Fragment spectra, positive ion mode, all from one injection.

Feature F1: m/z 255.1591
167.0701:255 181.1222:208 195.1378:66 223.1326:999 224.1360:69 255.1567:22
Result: C14H23O4+; most likely C14H22O4 as [M+H]+. No structure assigned. Retention time: 741 s.
Peak formulas, by exact mass: 167.0701 = C9H11O3+ (C5H12O lost) | 181.1222 = C11H17O2+ (C3H6O2 lost) | 195.1378 = C12H19O2+ (C2H4O2 lost) | 223.1326 = C13H19O3+ (CH4O lost) | 255.1567 = C14H23O4+ precursor

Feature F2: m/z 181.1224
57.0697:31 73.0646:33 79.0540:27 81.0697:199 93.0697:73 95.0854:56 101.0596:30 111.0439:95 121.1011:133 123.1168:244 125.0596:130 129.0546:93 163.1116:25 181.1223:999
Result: The ion is C11H17O2+. Retention time: 744 s.
Peak formulas, by exact mass: 57.0697 = C4H9+ | 73.0646 = C4H9O+ | 79.0540 = C6H7+ | 81.0697 = C6H9+ | 93.0697 = C7H9+ (C4H8O2 lost) | 95.0854 = C7H11+ (C4H6O2 lost) | 101.0596 = C5H9O2+ (C6H8 lost) | 111.0439 = C6H7O2+ (C5H10 lost) | 121.1011 = C9H13+ (C2H4O2 lost) | 123.1168 = C9H15+ (C2H2O2 lost) | 125.0596 = C7H9O2+ (C4H8 lost) | 163.1116 = C11H15O+ (H2O lost) | 181.1223 = C11H17O2+ precursor

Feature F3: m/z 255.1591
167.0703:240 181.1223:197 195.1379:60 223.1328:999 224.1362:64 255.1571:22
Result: C14H23O4+; most likely C14H22O4 as [M+H]+. No structure assigned. Retention time: 750 s.
Peak formulas, by exact mass: 167.0703 = C9H11O3+ (C5H12O lost) | 181.1223 = C11H17O2+ (C3H6O2 lost) | 195.1379 = C12H19O2+ (C2H4O2 lost) | 223.1328 = C13H19O3+ (CH4O lost) | 255.1571 = C14H23O4+ precursor

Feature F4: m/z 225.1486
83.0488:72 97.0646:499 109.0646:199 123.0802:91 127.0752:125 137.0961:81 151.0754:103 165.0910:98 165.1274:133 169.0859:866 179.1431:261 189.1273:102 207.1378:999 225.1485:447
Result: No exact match. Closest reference: 2-(7-hydroxy-6-methyloctyl)-2H-furan-5-one, CC(O)C(C)CCCCCC1C=CC(=O)O1 ([M+H-H2O]+ 209.1536), shifted by +15.9949 (+O). Ion formula C13H21O3+. The formula is firmer than the structure. Retention time: 752 s.
Peak formulas, by exact mass: 83.0488 = C5H7O+ | 97.0646 = C6H9O+ | 109.0646 = C7H9O+ | 123.0802 = C8H11O+ | 127.0752 = C7H11O2+ (C6H10O lost) | 137.0961 = C9H13O+ (C4H8O2 lost) | 151.0754 = C9H11O2+ (C4H10O lost) | 165.0910 = C10H13O2+ (C3H8O lost) | 165.1274 = C11H17O+ (C2H4O2 lost) | 169.0859 = C9H13O3+ (C4H8 lost) | 179.1431 = C12H19O+ (CH2O2 lost) | 189.1273 = C13H17O+ (2 H2O lost) | 207.1378 = C13H19O2+ (H2O lost) | 225.1485 = C13H21O3+ precursor

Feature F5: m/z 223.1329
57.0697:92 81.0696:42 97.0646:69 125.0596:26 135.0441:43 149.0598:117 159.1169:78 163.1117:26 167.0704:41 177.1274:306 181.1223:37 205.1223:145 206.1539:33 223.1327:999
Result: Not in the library, but it fragments like Terrecyclic Acid (C=C1C(=O)CC2C3CCC(C(=O)O)C12CC3(C)C) offset by -26.0157 = -C2H2. So [M+H]+ of C13H18O3. The formula is firmer than the structure. Retention time: 756 s.
Peak formulas, by exact mass: 81.0696 = C6H9+ | 97.0646 = C6H9O+ | 125.0596 = C7H9O2+ (C6H10O lost) | 149.0598 = C9H9O2+ (C4H10O lost) | 159.1169 = C12H15+ (CH2O2 + H2O lost) | 163.1117 = C11H15O+ (C2H4O2 lost) | 167.0704 = C9H11O3+ (C4H8 lost) | 177.1274 = C12H17O+ (CH2O2 lost) | 181.1223 = C11H17O2+ (C2H2O lost) | 205.1223 = C13H17O2+ (H2O lost) | 223.1327 = C13H19O3+ precursor

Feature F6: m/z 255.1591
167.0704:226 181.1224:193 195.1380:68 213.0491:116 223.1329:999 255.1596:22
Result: C14H23O4+; most likely C14H22O4 as [M+H]+. No structure assigned. Retention time: 756 s.
Peak formulas, by exact mass: 167.0704 = C9H11O3+ (C5H12O lost) | 181.1224 = C11H17O2+ (C3H6O2 lost) | 195.1380 = C12H19O2+ (C2H4O2 lost) | 223.1329 = C13H19O3+ (CH4O lost) | 255.1596 = C14H23O4+ precursor

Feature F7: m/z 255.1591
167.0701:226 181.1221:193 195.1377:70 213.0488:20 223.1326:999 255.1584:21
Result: C14H23O4+; most likely C14H22O4 as [M+H]+. No structure assigned. Retention time: 759 s.
Peak formulas, by exact mass: 167.0701 = C9H11O3+ (C5H12O lost) | 181.1221 = C11H17O2+ (C3H6O2 lost) | 195.1377 = C12H19O2+ (C2H4O2 lost) | 223.1326 = C13H19O3+ (CH4O lost) | 255.1584 = C14H23O4+ precursor

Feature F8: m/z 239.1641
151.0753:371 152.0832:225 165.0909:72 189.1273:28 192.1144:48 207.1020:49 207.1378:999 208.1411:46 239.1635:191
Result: The ion is C14H23O3+. Retention time: 760 s.
Peak formulas, by exact mass: 151.0753 = C9H11O2+ (C5H12O lost) | 152.0832 = C9H12O2+• | 165.0909 = C10H13O2+ (C4H10O lost) | 207.1378 = C13H19O2+ (CH4O lost) | 239.1635 = C14H23O3+ precursor

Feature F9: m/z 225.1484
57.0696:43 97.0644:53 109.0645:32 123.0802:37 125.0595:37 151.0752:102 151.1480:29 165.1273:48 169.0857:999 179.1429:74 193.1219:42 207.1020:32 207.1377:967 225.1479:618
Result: C13H21O3+; most likely C13H20O3 as [M+H]+. No structure assigned. Retention time: 763 s.
Peak formulas, by exact mass: 57.0696 = C4H9+ | 97.0644 = C6H9O+ | 151.0752 = C9H11O2+ (C4H10O lost) | 165.1273 = C11H17O+ (C2H4O2 lost) | 169.0857 = C9H13O3+ (C4H8 lost) | 179.1429 = C12H19O+ (CH2O2 lost) | 193.1219 = C12H17O2+ (CH4O lost) | 207.1377 = C13H19O2+ (H2O lost) | 225.1479 = C13H21O3+ precursor

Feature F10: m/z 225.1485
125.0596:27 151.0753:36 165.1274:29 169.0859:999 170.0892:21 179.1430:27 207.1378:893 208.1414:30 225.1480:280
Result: C13H21O3+; most likely C13H20O3 as [M+H]+. No structure assigned. Retention time: 764 s.
Peak formulas, by exact mass: 169.0859 = C9H13O3+ (C4H8 lost) | 207.1378 = C13H19O2+ (H2O lost) | 225.1480 = C13H21O3+ precursor

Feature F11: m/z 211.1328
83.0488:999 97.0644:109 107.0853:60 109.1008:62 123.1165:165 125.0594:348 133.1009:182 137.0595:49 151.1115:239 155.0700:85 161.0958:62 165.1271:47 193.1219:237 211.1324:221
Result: The ion is C12H19O3+. Retention time: 765 s.
Peak formulas, by exact mass: 83.0488 = C5H7O+ | 97.0644 = C6H9O+ | 107.0853 = C8H11+ | 109.1008 = C8H13+ | 123.1165 = C9H15+ (C3H4O3 lost) | 125.0594 = C7H9O2+ (C5H10O lost) | 133.1009 = C10H13+ (C2H6O3 lost) | 137.0595 = C8H9O2+ (C4H10O lost) | 151.1115 = C10H15O+ (C2H4O2 lost) | 155.0700 = C8H11O3+ (C4H8 lost) | 161.0958 = C11H13O+ (CH6O2 lost) | 165.1271 = C11H17O+ (CH2O2 lost) | 193.1219 = C12H17O2+ (H2O lost) | 211.1324 = C12H19O3+ precursor

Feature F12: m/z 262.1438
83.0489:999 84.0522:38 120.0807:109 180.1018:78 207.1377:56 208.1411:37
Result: The ion is C15H20NO3+. Likely class: Carboxylic acids and derivatives. Retention time: 771 s.
Peak formulas, by exact mass: 83.0489 = C5H7O+ | 120.0807 = C8H10N+ | 180.1018 = C10H14NO2+ (C5H6O lost) | 207.1377 = C13H19O2+ (C2HNO lost)

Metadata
Organism: Ostreopsis
MS platform: LTQ Orbitrap Elite
Preparation in this study: Culture supernatant extracted by solid phase extraction on PPL at pH 2 or pH 8, eluted with methanol; LC-MS/MS on LTQ Orbitrap Elite, HCD 25 fragmentation in some runs.
Extract: PPL solid phase extraction at pH 2
Material: culture supernatant
Dataset: Non-targted LC-MS/MS of Ostreopsis exometabolome from culture PPL extracts and PLTX standard
Tags: Ostreopsis, DOM, exometabolome
